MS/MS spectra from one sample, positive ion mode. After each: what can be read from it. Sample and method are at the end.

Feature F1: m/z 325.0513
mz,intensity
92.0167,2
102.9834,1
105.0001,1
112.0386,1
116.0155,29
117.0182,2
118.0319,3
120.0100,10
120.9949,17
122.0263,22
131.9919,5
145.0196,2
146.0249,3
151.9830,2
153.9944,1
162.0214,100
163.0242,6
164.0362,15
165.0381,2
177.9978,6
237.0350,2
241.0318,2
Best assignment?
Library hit: N,N'-Diacetyl-L-cystine; C10H16N2O6S2; [M+H]+; C(=O)(O)C(CSSCC(NC(C)=O)C(=O)O)NC(C)=O. RT 38 s.
Annotated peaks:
241.0318 C6H13N2O4S2+
237.0350 C7H13N2O3S2+
177.9978 C5H8NO2S2+
164.0362 C5H10NO3S+
162.0214 C5H8NO3S+
153.9944 C6H4NO2S+
131.9919 C3H2NO5+
122.0263 C3H8NO2S+
120.9949 C3H5O3S+
120.0100 C3H6NO2S+
118.0319 C4H8NOS+
116.0155 C4H6NOS+
112.0386 C5H6NO2+

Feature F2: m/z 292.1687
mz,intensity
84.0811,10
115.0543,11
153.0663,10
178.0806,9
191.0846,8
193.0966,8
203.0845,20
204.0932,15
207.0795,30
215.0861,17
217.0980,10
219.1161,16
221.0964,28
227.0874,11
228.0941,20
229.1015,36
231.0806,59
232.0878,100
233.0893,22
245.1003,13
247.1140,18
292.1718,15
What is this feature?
Composition C20H22NO+; not identified further. RT 239 s.
Annotated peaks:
292.1718 precursor
232.0878 C17H12O+•
229.1015 C18H13+
228.0941 C18H12+•
221.0964 C16H13O+
219.1161 C17H15+
215.0861 C17H11+
207.0795 C15H11O+
204.0932 C16H12+•
203.0845 C16H11+
191.0846 C15H11+
115.0543 C9H7+
84.0811 C5H10N+

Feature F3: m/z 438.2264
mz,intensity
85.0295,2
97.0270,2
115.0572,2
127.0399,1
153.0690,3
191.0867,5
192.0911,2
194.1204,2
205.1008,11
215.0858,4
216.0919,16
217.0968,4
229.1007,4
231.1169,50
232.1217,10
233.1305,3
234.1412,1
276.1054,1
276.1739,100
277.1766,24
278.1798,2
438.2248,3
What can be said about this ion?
Composition C26H32NO5+; not identified further. RT 246 s.
Chance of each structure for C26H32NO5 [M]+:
C[N+](C)(CCC=C1c2ccccc2C=Cc2ccccc21)C1OC(CO)C(O)C(O)C1O (in silico): 12%
something else: 88%
Annotated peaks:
438.2248 precursor
276.1739 C20H22N+
231.1169 C18H15+
216.0919 C17H12+•
205.1008 C16H13+

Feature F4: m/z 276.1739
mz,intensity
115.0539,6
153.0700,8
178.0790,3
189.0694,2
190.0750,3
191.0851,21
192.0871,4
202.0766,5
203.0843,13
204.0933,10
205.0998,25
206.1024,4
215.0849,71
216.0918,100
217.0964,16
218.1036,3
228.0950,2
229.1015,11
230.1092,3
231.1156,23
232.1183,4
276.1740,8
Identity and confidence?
Composition C20H22N+; not identified further. RT 269 s.
Annotated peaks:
276.1740 precursor
231.1156 C18H15+
216.0918 C17H12+•
205.0998 C16H13+
203.0843 C16H11+
191.0851 C15H11+
153.0700 C12H9+
115.0539 C9H7+

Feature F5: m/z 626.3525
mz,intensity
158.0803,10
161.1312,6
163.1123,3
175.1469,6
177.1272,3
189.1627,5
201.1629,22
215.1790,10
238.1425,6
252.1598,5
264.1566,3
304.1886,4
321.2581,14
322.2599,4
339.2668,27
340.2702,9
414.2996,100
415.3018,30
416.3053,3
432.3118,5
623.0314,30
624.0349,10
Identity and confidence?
Level 3: related to the [M+H]+ ion of 23-carboxy-7-hydroxy-24-norcholan-3-yl b-D-glucopyranosiduronic acid, CC(CCC(=O)O)C1CCC2C3C(O)CC4CC(OC5OC(C(=O)O)C(O)C(O)C5O)CCC4(C)C3CCC12C, with +C2H3NO (+57.0215 Da). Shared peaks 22, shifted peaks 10. That gives C32H51NO11 ([M+H]+). The link is tentative. RT 288 s.
Annotated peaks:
414.2996 C26H40NO3+
339.2668 C24H35O+
321.2581 C24H33+
304.1886 C18H26NO3+
252.1598 C14H22NO3+
238.1425 C13H20NO3+
215.1790 C16H23+
201.1629 C15H21+
189.1627 C14H21+
177.1272 C12H17O+
175.1469 C13H19+
161.1312 C12H17+

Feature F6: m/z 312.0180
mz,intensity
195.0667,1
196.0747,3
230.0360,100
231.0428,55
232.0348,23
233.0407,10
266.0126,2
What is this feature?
5-Hydroxy Diclofenac, O=C(O)Cc1cc(O)ccc1Nc1c(Cl)cccc1Cl or a close isomer (C14H11Cl2NO3, [M+H]+). Class: Benzene and substituted derivatives. RT 297 s.
Chance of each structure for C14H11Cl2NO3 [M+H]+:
4`-Hydroxy Diclofenac, O=C(O)Cc1ccccc1Nc1c(Cl)cc(O)cc1Cl: 30%
5-Hydroxy Diclofenac, O=C(O)Cc1cc(O)ccc1Nc1c(Cl)cccc1Cl: 11%
3'-hydroxydiclofenac, O=C(O)Cc1ccccc1Nc1c(Cl)ccc(O)c1Cl: 7%
something else: 52%
Annotated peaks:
231.0428 C13H10ClNO+•
230.0360 C13H9ClNO+

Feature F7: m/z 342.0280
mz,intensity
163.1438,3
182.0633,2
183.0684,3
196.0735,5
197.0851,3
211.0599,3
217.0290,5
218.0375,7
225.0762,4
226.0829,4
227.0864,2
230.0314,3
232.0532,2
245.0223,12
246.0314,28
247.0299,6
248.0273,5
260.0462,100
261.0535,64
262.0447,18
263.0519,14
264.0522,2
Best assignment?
Ion C15H14Cl2NO4+, likely [M+H]+ of C15H13Cl2NO4; structure open. Class: Benzene and substituted derivatives. RT 298 s.
Chance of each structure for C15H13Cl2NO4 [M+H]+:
3'-hydroxy-4'-methoxydiclofenac, COc1cc(Cl)c(Nc2ccccc2CC(=O)O)c(Cl)c1O: 25%
COc1cc(Cl)c(Nc2ccc(O)cc2CC(=O)O)c(Cl)c1 (in silico): 6%
COc1ccc(Nc2c(Cl)cc(O)cc2Cl)c(CC(=O)O)c1 (in silico): 5%
something else: 64%
Annotated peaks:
261.0535 C14H12ClNO2+•
260.0462 C14H11ClNO2+
246.0314 C13H9ClNO2+
245.0223 C13H8ClNO2+•
218.0375 C12H9ClNO+

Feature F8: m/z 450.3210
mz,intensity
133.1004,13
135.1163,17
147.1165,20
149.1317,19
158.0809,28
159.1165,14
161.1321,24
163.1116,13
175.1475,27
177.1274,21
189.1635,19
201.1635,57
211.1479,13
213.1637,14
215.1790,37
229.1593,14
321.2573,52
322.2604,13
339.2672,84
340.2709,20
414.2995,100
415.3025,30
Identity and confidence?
Composition C26H44NO5+; not identified further. Possibly formed in the source. RT 319 s.
Annotated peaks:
414.2995 C26H40NO3+
339.2672 C24H35O+
321.2573 C24H33+
229.1593 C16H21O+
215.1790 C16H23+
213.1637 C16H21+
211.1479 C16H19+
201.1635 C15H21+
189.1635 C14H21+
177.1274 C12H17O+
175.1475 C13H19+
163.1116 C11H15O+
161.1321 C12H17+
159.1165 C12H15+
158.0809 C7H12NO3+
149.1317 C11H17+
147.1165 C11H15+
135.1163 C10H15+
133.1004 C10H13+

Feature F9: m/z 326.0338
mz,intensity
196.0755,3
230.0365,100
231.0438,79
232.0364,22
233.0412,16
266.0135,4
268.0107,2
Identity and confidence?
Ion C15H14Cl2NO3+, likely [M+H]+ of C15H13Cl2NO3; structure open. Class: Benzene and substituted derivatives. RT 343 s.
Chance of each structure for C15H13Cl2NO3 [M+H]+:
COC(=O)Cc1ccccc1Nc1c(Cl)cc(O)cc1Cl (in silico): 7%
methyl 2-[2-(2,6-dichloroanilino)-5-hydroxyphenyl]acetate, COC(=O)Cc1cc(O)ccc1Nc1c(Cl)cccc1Cl (in silico): 3%
COC(=O)Cc1ccccc1Nc1c(Cl)ccc(O)c1Cl (in silico): 3%
something else: 87%
Annotated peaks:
231.0438 C13H10ClNO+•
230.0365 C13H9ClNO+

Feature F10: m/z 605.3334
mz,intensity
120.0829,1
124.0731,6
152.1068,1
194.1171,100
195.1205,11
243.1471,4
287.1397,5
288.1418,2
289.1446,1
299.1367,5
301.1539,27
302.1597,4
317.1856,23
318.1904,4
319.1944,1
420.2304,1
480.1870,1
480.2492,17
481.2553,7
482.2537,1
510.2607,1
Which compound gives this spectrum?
Ion C34H45N4O6+, likely [M+H]+ of C34H44N4O6; structure open. RT 349 s.
Annotated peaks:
317.1856 C18H25N2O3+
301.1539 C17H21N2O3+
299.1367 C17H19N2O3+
287.1397 C16H19N2O3+
194.1171 C11H16NO2+

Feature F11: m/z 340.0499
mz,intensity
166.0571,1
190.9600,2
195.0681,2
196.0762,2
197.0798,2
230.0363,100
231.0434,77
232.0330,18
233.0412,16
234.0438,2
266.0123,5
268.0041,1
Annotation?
Ion C16H16Cl2NO3+, likely [M+H]+ of C16H15Cl2NO3; structure open. RT 364 s.
Chance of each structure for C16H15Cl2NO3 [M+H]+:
CCOC(=O)Cc1ccc(O)cc1Nc1c(Cl)cccc1Cl (in silico): 8%
CCOC(=O)Cc1c(O)cccc1Nc1c(Cl)cccc1Cl (in silico): 7%
something else: 85%
Annotated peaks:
266.0123 C13H10Cl2NO+
231.0434 C13H10ClNO+•
230.0363 C13H9ClNO+

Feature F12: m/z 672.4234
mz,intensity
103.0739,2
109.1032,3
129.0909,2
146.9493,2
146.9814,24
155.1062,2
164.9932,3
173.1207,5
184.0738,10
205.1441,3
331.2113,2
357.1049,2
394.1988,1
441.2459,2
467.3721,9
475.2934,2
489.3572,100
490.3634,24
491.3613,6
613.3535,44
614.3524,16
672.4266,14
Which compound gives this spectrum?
Lipid PC 25:1;O (C33H64NO9P, [M+Na]+); chains and positions are not fixed. RT 463 s.
Annotated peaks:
672.4266 precursor
146.9814 C2H5NaO4P+

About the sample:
Species: Homo sapiens
Instrument: maXis
Material: plasma
Title: S aureus infection biomarkers
